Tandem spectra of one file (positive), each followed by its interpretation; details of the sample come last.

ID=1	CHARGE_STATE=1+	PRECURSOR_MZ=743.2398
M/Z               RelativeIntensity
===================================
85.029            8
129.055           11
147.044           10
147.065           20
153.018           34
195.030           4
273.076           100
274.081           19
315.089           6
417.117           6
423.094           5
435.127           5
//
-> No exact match. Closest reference: Theaflavanoside II, CC1OC(OC2C(Oc3cc(O)c4c(c3)OC(c3ccc(O)cc3)CC4=O)OC(COC3OCC(O)C(O)C3O)C(O)C2O)C(O)C(O)C1O ([M+H]+ 713.2287), shifted by +30.0106 (+CH2O). Ion C33H43O19+, neutral C33H42O19. Treat the relationship as a lead only. Observed at 2.2 min.
Peak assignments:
85.029 C4H5O2+
129.055 C6H9O3+
147.044 C9H7O2+
147.065 C6H11O4+
153.018 C7H5O4+
273.076 C15H13O5+
417.117 C21H21O9+
435.127 C21H23O10+

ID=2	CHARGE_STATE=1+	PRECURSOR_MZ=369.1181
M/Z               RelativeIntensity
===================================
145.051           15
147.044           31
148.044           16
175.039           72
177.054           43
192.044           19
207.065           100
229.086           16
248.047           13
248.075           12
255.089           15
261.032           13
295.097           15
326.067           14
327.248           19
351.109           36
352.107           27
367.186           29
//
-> Ion formula C17H21O9+; adduct and structure open. Observed at 2.3 min.
Peak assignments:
147.044 C9H7O2+
175.039 C10H7O3+
177.054 C10H9O3+
207.065 C11H11O4+
229.086 C14H13O3+
351.109 C17H19O8+ (loss of H2O)

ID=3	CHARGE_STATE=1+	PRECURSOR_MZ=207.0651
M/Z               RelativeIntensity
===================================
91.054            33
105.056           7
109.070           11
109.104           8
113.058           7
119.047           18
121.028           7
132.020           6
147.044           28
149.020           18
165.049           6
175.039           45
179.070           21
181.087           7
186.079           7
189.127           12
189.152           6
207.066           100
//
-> Ion formula C11H11O4+; adduct and structure open. Observed at 2.3 min.
Candidates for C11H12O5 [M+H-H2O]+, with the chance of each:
Sinapic acid, COc1cc(C=CC(=O)O)cc(OC)c1O (0.29)
none of these (0.71)
Peak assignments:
91.054 C7H7+
121.028 C7H5O2+ (loss of C4H6O2)
147.044 C9H7O2+ (loss of C2H4O2)
175.039 C10H7O3+ (loss of CH4O)
179.070 C10H11O3+ (loss of CO)
207.066 precursor

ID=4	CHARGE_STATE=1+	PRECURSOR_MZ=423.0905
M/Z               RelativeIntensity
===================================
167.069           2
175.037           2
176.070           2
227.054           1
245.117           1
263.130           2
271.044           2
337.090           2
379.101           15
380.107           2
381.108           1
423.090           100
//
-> Ion C17H20NaO11+, likely [M+Na]+ of C17H20O11; structure open. Observed at 2.3 min.
Peak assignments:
167.069 C9H11O3+
175.037 C8H8NaO3+
227.054 C8H12NaO6+
271.044 C11H11O8+
337.090 C14H18NaO8+ (loss of C3H2O3)
379.101 C16H20NaO9+ (loss of CO2)
423.090 precursor

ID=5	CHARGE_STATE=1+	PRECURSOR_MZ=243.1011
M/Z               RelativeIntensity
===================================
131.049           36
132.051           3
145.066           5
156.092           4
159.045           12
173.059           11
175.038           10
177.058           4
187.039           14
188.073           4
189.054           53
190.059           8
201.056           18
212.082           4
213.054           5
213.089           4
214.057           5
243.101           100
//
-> Ion formula C15H15O3+; adduct and structure open. Likely class: Coumarins and derivatives. Observed at 2.4 min.
Peak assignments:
131.049 C9H7O+
145.066 C10H9O+ (loss of C5H6O2)
159.045 C10H7O2+ (loss of C5H8O)
173.059 C11H9O2+ (loss of C4H6O)
175.038 C10H7O3+ (loss of C5H8)
187.039 C11H7O3+ (loss of C4H8)
189.054 C11H9O3+ (loss of C4H6)
213.054 C13H9O3+ (loss of C2H6)
243.101 precursor

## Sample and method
Species: Citrus sinensis
Instrument: maXis 4G
Preparation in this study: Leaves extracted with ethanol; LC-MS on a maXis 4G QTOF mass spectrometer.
Sample metadata: extract: ethanol; material: leaf; method: maXis 4G LC-MS
Dataset: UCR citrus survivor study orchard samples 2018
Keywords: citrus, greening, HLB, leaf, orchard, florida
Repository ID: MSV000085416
